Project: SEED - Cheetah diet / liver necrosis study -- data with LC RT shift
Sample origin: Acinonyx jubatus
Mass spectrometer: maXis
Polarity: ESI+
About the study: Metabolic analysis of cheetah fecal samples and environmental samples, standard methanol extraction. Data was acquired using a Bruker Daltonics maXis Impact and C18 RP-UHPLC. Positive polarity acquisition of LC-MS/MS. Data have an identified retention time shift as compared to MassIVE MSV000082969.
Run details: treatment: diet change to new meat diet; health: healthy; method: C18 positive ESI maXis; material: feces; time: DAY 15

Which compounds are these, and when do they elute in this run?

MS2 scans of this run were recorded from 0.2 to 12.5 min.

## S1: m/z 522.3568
86.0967[8] C5H12N+, 104.1072[18] C5H14NO+, 125.0001[4] C2H6O4P+, 184.0738[100] C5H15NO4P+, 185.0771[5], 339.2910[2], 504.3423[6], 522.3530[17] precursor.
Annotation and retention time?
Lipid: LPC 18:1 (C26H52NO7P, [M+H]+). It comes off at 6.74 min.

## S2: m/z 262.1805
121.0654[6] C8H9O+ (C8H15NO lost), 121.9667[13], 131.9627[6], 133.0662[8], 147.0804[21] C10H11O+ (C6H13NO lost), 149.0618[13], 161.0966[22] C11H13O+ (C5H11NO lost), 164.1076[17] C10H14NO+ (C6H10O lost), 179.1071[8] C11H15O2+ (C5H9N lost), 189.0919[24] C12H13O2+ (C4H11N lost), 206.1176[12] C12H16NO2+ (C4H8 lost), 220.1717[11], 245.1521[8], 262.1803[100] precursor.
Identity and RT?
Composition C16H24NO2+; not identified further. Estimated probability 0.98. It comes off at 12.16 min.

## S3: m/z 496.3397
86.0958[4], 104.1070[26] C5H14NO+, 124.9995[10] C2H6O4P+, 184.0735[100] C5H15NO4P+, 185.0762[5], 258.1122[3], 313.2755[4], 397.3099[4], 398.3106[3], 478.3300[4] C24H49NO6P+ (H2O lost), 496.3383[12] precursor.
Identity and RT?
Fragments are those of a lysophosphatidylcholine. Mass fits LPC 16:0, C24H50NO7P, as [M+H]+. It comes off at 6.60 min.

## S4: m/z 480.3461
69.0712[4], 86.0964[27] C5H12N+, 104.1071[66] C5H14NO+, 105.1123[4], 124.9996[51] C2H6O4P+, 165.0910[18] C10H13O2+, 166.0632[12] C5H13NO3P+, 181.0274[39], 184.0733[100] C5H15NO4P+, 185.0808[4], 217.1243[4], 240.1002[30] C8H19NO5P+, 265.1487[3], 480.3438[64] precursor.
Identity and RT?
Likely formula C24H50NO6P ([M+H]+, ion C24H51NO6P+). Likely class: Glycerophospholipids. Estimated probability 0.99. It comes off at 6.77 min.

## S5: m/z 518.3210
104.1065[21] C5H14NO+, 105.1119[6], 146.9809[17], 184.0751[9], 313.2733[32] C19H37O3+, 314.2866[5], 459.2483[100] C21H41NaO7P+ (C3H9N lost), 460.2576[31], 518.3201[21] precursor.
Which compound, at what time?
Level 3: C24H50NO7P | [M+Na]+ | LPC 16:0 or isomer. Class: lysophosphatidylcholine. It comes off at 6.58 min.

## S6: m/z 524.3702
104.1066[22] C5H14NO+, 105.1106[4], 125.0005[6] C2H6O4P+, 133.1003[3], 184.0736[100] C5H15NO4P+, 185.0769[7], 258.1057[3], 341.3138[4], 342.3074[3], 481.3720[2], 506.3647[4], 524.3707[15] precursor.
What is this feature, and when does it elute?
lysophosphatidylcholine; LPC 18:0; C26H54NO7P; [M+H]+. It comes off at 7.20 min.

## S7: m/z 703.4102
181.0824[12], 209.0789[8], 251.1230[8] C18H16F+, 271.1174[8], 483.2271[8], 484.2269[8] C24H28F2N7O2+, 645.3676[12] C32H47F2N8O4+ (C3H6O lost), 671.3842[100] C34H49F2N8O4+ (CH4O lost), 672.3814[49], 673.3872[10], 685.4030[9] C35H51F2N8O4+ (H2O lost), 686.4045[10], 701.5792[8], 703.4086[42] precursor.
What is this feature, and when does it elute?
Ion C35H53F2N8O5+; neutral C35H52F2N8O5, RDBE 13; structure open. It comes off at 10.46 min.

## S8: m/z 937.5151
109.0285[55] C6H5O2+, 110.0318[4], 127.0392[11] C6H7O3+, 139.0397[7] C7H7O3+, 169.0497[100] C8H9O4+, 170.0535[9], 211.0602[8] C10H11O5+, 271.0818[8] C12H15O7+, 331.1025[22] C14H19O9+, 332.1055[3], 421.3477[4] C30H45O+, 439.3562[7] C30H47O2+, 440.3617[3], 457.3654[8].
Which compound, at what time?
Composition C49H77O17+; not identified further. Likely class: Prenol lipids. Estimated probability 0.94. It comes off at 6.66 min.

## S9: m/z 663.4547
158.9649[4], 383.1403[8] C22H24O4P+, 439.2031[32] C26H32O4P+, 440.2063[12], 495.2067[4], 495.2679[100] C30H40O4P+ (C12H24 lost), 496.2692[30], 497.2763[5], 551.3314[62] C34H48O4P+ (C8H16 lost), 552.3351[19], 553.3342[4], 607.3920[32] C38H56O4P+ (C4H8 lost), 608.3942[13], 663.4573[18] precursor.
Annotation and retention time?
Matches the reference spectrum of Tris(2,4-di-tert-butylphenyl)phosphate. Formula C42H63O4P, ion [M+H]+, structure CC(C)(C)c1ccc(OP(=O)(Oc2ccc(C(C)(C)C)cc2C(C)(C)C)Oc2ccc(C(C)(C)C)cc2C(C)(C)C)c(C(C)(C)C)c1. (Organic phosphoric acids and derivatives). It comes off at 11.34 min.

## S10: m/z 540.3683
120.0807[53] C8H10N+, 159.1163[7] C12H15+, 161.1314[9], 166.0865[100] C9H12NO2+, 184.0735[14], 211.1507[9], 215.1810[11], 229.1621[9], 321.2565[26], 339.2683[36] C24H35O+, 340.2709[12], 483.2480[18], 504.3480[36] C33H46NO3+ (2 H2O lost), 505.3481[17].
Identity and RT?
[M+H]+ of Phe-DCA (C33H49NO5); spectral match. CC(CCC(=O)NC(Cc1ccccc1)C(=O)O)C1CCC2C3CCC4CC(O)CCC4(C)C3CC(O)C12C Could also be Phenylalanine conjugated chenodeoxycholic acid (CC(CCC(=O)NC(Cc1ccccc1)C(=O)O)C1CCC2C3C(O)CC4CC(O)CCC4(C)C3CCC12C). It comes off at 6.39 min.

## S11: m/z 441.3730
95.0856[84] C7H11+, 109.1013[76] C8H13+, 119.0861[65] C9H11+, 121.1016[72] C9H13+, 133.1018[79] C10H13+, 135.1171[77] C10H15+, 147.1166[62] C11H15+, 149.1325[70] C11H17+, 161.1327[73] C12H17+, 163.1491[100] C12H19+, 175.1494[64], 203.1799[70] C15H23+, 215.1801[67] C16H23+, 229.1948[80] C17H25+.
Which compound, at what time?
Composition C30H49O2+; not identified further. Likely class: Prenol lipids. Estimated probability 1.00. It comes off at 7.34 min.
